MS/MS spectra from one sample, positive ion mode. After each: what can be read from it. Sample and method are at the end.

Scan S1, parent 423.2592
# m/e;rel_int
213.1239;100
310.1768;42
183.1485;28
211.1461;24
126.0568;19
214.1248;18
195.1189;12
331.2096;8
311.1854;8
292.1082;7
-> Ion C21H35N4O5+, likely [M+H]+ of C21H34N4O5; structure open. Estimated probability 0.95. Observed at 131 s.
Peak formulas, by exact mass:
- 183.1485: C10H19N2O+
- 213.1239: C10H17N2O3+
- 310.1768: C15H24N3O4+
- 311.1854: C17H27O5+
Structure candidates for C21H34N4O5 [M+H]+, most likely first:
- CC(C)CC(N)C(=O)N1CCCC1C(=O)N1CCCC1C(=O)N1CCCC1C(=O)O (in silico) (0.09)
- CCC(C)C(N)C(=O)N1CCCC1C(=O)N1CCCC1C(=O)N1CCCC1C(=O)O (in silico) (0.09)
- not listed (0.82)

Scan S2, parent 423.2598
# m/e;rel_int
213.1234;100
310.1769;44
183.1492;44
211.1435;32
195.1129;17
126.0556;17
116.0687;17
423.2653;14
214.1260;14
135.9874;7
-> Ion C21H35N4O5+, likely [M+H]+ of C21H34N4O5; structure open. Estimated probability 0.95. Observed at 132 s.
Peak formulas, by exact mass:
- 126.0556: C6H8NO2+
- 183.1492: C10H19N2O+
- 195.1129: C10H15N2O2+
- 211.1435: C11H19N2O2+
- 213.1234: C10H17N2O3+
- 310.1769: C15H24N3O4+
- 423.2653: C21H35N4O5+ (precursor)
Structure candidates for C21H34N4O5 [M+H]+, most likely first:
- CC(C)CC(N)C(=O)N1CCCC1C(=O)N1CCCC1C(=O)N1CCCC1C(=O)O (in silico) (0.12)
- CCC(C)C(N)C(=O)N1CCCC1C(=O)N1CCCC1C(=O)N1CCCC1C(=O)O (in silico) (0.09)
- not listed (0.79)

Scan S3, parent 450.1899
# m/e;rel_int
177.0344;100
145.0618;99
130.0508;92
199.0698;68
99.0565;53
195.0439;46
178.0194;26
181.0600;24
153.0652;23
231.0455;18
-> Ion C18H32N3O8S+, likely [M+H]+ of C18H31N3O8S; structure open. Likely class: Carboxylic acids and derivatives. Estimated probability 0.98. Observed at 171 s.
Peak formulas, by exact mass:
- 130.0508: C5H8NO3+
- 145.0618: C5H9N2O3+
- 153.0652: C7H9N2O2+
- 178.0194: C8H6N2OS+•

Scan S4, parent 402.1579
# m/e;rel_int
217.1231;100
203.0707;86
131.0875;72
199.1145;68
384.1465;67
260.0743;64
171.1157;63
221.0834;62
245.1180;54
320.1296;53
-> Ion C18H28NO7S+, likely [M+H]+ of C18H27NO7S; structure open. Estimated probability 0.91. Observed at 180 s.
Peak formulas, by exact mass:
- 199.1145: C11H19OS+
- 203.0707: C12H11O3+
- 217.1231: C14H17O2+
- 245.1180: C15H17O3+
- 384.1465: C18H26NO6S+

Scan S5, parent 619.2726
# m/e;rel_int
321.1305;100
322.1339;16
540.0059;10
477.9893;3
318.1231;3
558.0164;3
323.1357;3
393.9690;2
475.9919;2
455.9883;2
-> Ion formula C30H44NaO12+; adduct and structure open. Estimated probability 0.91. Observed at 188 s.
Peak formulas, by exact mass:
- 321.1305: C15H22NaO6+

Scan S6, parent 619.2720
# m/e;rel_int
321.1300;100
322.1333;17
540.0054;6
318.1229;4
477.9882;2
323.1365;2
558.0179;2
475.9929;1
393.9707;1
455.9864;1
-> Ion formula C30H44NaO12+; adduct and structure open. Estimated probability 0.91. Observed at 190 s.
Peak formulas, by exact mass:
- 321.1300: C15H22NaO6+

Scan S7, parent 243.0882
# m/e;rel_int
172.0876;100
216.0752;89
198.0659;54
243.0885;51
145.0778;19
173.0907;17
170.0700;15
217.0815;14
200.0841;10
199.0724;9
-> Putatively lumichrome (C12H10N4O2, [M+H]+): Cc1cc2nc3[nH]c(=O)[nH]c(=O)c3nc2cc1C. Observed at 200 s.
Peak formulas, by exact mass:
- 172.0876: C10H10N3+
- 198.0659: C11H8N3O+
- 243.0885: C12H11N4O2+ (precursor)

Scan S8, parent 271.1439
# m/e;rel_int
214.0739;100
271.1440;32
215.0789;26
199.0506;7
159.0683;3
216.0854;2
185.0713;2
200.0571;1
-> Neutral formula C16H18N2O2 ([M+H]+); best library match Quinolactacin A, SMILES CCC(C)C1NC(=O)c2c1n(C)c1ccccc1c2=O. Observed at 203 s.
Peak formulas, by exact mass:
- 185.0713: C11H9N2O+
- 199.0506: C11H7N2O2+
- 214.0739: C12H10N2O2+•
- 271.1440: C16H19N2O2+ (precursor)

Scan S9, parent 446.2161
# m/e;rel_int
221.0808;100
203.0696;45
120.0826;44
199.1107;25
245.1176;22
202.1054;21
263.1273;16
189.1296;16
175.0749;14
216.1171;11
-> Ion formula C24H32NO7+; adduct and structure open. Estimated probability 0.95. Observed at 223 s.
Peak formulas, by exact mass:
- 175.0749: C11H11O2+
- 203.0696: C12H11O3+
- 221.0808: C12H13O4+
- 245.1176: C15H17O3+
- 263.1273: C15H19O4+

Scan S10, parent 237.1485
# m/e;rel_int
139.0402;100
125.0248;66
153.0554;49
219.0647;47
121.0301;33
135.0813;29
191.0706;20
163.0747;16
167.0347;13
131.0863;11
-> Ion C14H21O3+, likely [M+H]+ of C14H20O3; structure open. Estimated probability 0.96. Observed at 233 s.
Peak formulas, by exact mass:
- 131.0863: C10H11+
- 135.0813: C9H11O+
- 139.0402: C7H7O3+
- 153.0554: C8H9O3+
- 163.0747: C10H11O2+
Structure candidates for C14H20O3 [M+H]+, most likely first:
- 3-[(E)-dec-1-enyl]furan-2,5-dione, CCCCCCCCC=CC1=CC(=O)OC1=O (0.19)
- 3-(8-methylnon-1-enyl)furan-2,5-dione, CC(C)CCCCCC=CC1=CC(=O)OC1=O (0.04)
- not listed (0.77)

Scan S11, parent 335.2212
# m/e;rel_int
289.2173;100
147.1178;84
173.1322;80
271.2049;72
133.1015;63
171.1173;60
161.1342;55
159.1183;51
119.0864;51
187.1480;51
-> Ion C20H31O4+, likely [M+H]+ of C20H30O4; structure open. Estimated probability 0.90. Observed at 259 s.
Peak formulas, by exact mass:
- 119.0864: C9H11+
- 133.1015: C10H13+
- 147.1178: C11H15+
- 171.1173: C13H15+
- 173.1322: C13H17+
- 187.1480: C14H19+
- 271.2049: C19H27O+
- 289.2173: C19H29O2+
Structure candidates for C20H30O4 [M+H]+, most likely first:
- Agathic acid, C=C1CCC2C(C)(C(=O)O)CCCC2(C)C1CCC(C)=CC(=O)O (0.16)
- C=CC1(C)CC(O)C2(CCC3C(C)(C(=O)O)CCCC3(C)C2=O)C1 (0.11)
- CC1(C(=O)O)CCCC2(C)C3CCC4CC3(CCC12)CC4C(=O)O (0.07)
- not listed (0.66)

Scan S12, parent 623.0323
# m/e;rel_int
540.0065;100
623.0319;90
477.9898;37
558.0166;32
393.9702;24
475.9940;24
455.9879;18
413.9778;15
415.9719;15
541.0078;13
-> Not annotated. Observed at 260 s.

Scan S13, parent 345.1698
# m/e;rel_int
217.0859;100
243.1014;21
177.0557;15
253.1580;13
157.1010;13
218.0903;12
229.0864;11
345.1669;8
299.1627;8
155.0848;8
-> Ion formula C20H25O5+; adduct and structure open. Estimated probability 1.00. Observed at 272 s.
Peak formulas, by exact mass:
- 157.1010: C12H13+
- 177.0557: C10H9O3+
- 217.0859: C13H13O3+
- 229.0864: C14H13O3+
- 243.1014: C15H15O3+
- 253.1580: C18H21O+
- 345.1669: C20H25O5+ (precursor)

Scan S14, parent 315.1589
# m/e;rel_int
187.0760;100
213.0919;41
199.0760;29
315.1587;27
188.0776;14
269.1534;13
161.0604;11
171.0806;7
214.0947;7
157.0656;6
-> Ion formula C19H23O4+; adduct and structure open. Estimated probability 1.00. Observed at 281 s.
Peak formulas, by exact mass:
- 157.0656: C11H9O+
- 161.0604: C10H9O2+
- 171.0806: C12H11O+
- 187.0760: C12H11O2+
- 199.0760: C13H11O2+
- 213.0919: C14H13O2+
- 269.1534: C18H21O2+
- 315.1587: C19H23O4+ (precursor)

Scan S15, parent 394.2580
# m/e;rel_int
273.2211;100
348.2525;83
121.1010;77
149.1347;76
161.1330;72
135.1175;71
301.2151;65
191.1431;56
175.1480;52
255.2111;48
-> Ion formula C22H36NO5+; adduct and structure open. Estimated probability 1.00. Observed at 294 s.
Peak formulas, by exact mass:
- 121.1010: C9H13+
- 135.1175: C10H15+
- 161.1330: C12H17+
- 175.1480: C13H19+
- 191.1431: C13H19O+
- 255.2111: C19H27+
- 273.2211: C19H29O+
- 301.2151: C20H29O2+
- 348.2525: C21H34NO3+

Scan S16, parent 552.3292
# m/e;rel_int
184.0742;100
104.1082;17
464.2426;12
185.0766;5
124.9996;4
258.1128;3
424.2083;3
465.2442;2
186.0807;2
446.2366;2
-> Ion C26H51NO9P+, likely [M+H]+ of C26H50NO9P; structure open. Estimated probability 0.98. Observed at 301 s.
Peak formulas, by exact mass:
- 184.0742: C5H15NO4P+
- 464.2426: C21H39NO8P+

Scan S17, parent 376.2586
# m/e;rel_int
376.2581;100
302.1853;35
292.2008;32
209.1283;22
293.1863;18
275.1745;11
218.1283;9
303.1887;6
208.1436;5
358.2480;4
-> Ion formula C21H34N3O3+; adduct and structure open. Estimated probability 0.94. Observed at 312 s.
Peak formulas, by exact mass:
- 209.1283: C11H17N2O2+
- 218.1283: C12H16N3O+
- 275.1745: C16H23N2O2+
- 292.2008: C16H26N3O2+
- 293.1863: C16H25N2O3+
- 302.1853: C17H24N3O2+
- 358.2480: C21H32N3O2+
- 376.2581: C21H34N3O3+ (precursor)

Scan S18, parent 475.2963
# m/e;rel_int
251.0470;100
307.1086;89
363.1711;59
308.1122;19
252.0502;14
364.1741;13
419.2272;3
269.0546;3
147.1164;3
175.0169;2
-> Ion C28H44O4P+, likely [M+H]+ of C28H43O4P; structure open. Estimated probability 0.90. Observed at 422 s.
Peak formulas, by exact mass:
- 251.0470: C12H12O4P+
- 307.1086: C16H20O4P+
- 363.1711: C20H28O4P+
Structure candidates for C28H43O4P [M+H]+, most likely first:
- bis(2,4-ditert-butylphenyl) hydrogen phosphate, CC(C)(C)c1ccc(OP(=O)(O)Oc2ccc(C(C)(C)C)cc2C(C)(C)C)c(C(C)(C)C)c1 (0.30)
- bis(2,6-ditert-butylphenyl) hydrogen phosphate, CC(C)(C)c1cccc(C(C)(C)C)c1OP(=O)(O)Oc1c(C(C)(C)C)cccc1C(C)(C)C (0.07)
- CC(C)(C)CC(C)(C)c1ccc(OP(=O)(O)Oc2ccc(C(C)(C)CC(C)(C)C)cc2)cc1 (0.04)
- bis(3,5-ditert-butylphenyl) hydrogen phosphate, CC(C)(C)c1cc(OP(=O)(O)Oc2cc(C(C)(C)C)cc(C(C)(C)C)c2)cc(C(C)(C)C)c1 (0.03)
- not listed (0.56)

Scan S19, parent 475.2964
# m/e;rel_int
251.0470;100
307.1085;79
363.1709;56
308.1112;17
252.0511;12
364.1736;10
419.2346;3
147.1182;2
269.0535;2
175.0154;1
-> Ion C28H44O4P+, likely [M+H]+ of C28H43O4P; structure open. Estimated probability 0.90. Observed at 424 s.
Peak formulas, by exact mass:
- 251.0470: C12H12O4P+
- 307.1085: C16H20O4P+
- 363.1709: C20H28O4P+
Structure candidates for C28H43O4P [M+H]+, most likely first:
- bis(2,4-ditert-butylphenyl) hydrogen phosphate, CC(C)(C)c1ccc(OP(=O)(O)Oc2ccc(C(C)(C)C)cc2C(C)(C)C)c(C(C)(C)C)c1 (0.30)
- bis(2,6-ditert-butylphenyl) hydrogen phosphate, CC(C)(C)c1cccc(C(C)(C)C)c1OP(=O)(O)Oc1c(C(C)(C)C)cccc1C(C)(C)C (0.07)
- CC(C)(C)CC(C)(C)c1ccc(OP(=O)(O)Oc2ccc(C(C)(C)CC(C)(C)C)cc2)cc1 (0.04)
- bis(3,5-ditert-butylphenyl) hydrogen phosphate, CC(C)(C)c1cc(OP(=O)(O)Oc2cc(C(C)(C)C)cc(C(C)(C)C)c2)cc(C(C)(C)C)c1 (0.03)
- not listed (0.56)

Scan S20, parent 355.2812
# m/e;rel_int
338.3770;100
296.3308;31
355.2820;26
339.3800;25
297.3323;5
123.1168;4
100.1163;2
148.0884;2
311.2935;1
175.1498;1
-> No annotation. Observed at 424 s.

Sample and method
Organism or sample type: Trachymyrmex septentrionalis fungus garden with fungus
Acquired on: maXis
Extract: dichloromethane-methanol 2:1
Material: fungus garden
Strain: JKS1884
Method: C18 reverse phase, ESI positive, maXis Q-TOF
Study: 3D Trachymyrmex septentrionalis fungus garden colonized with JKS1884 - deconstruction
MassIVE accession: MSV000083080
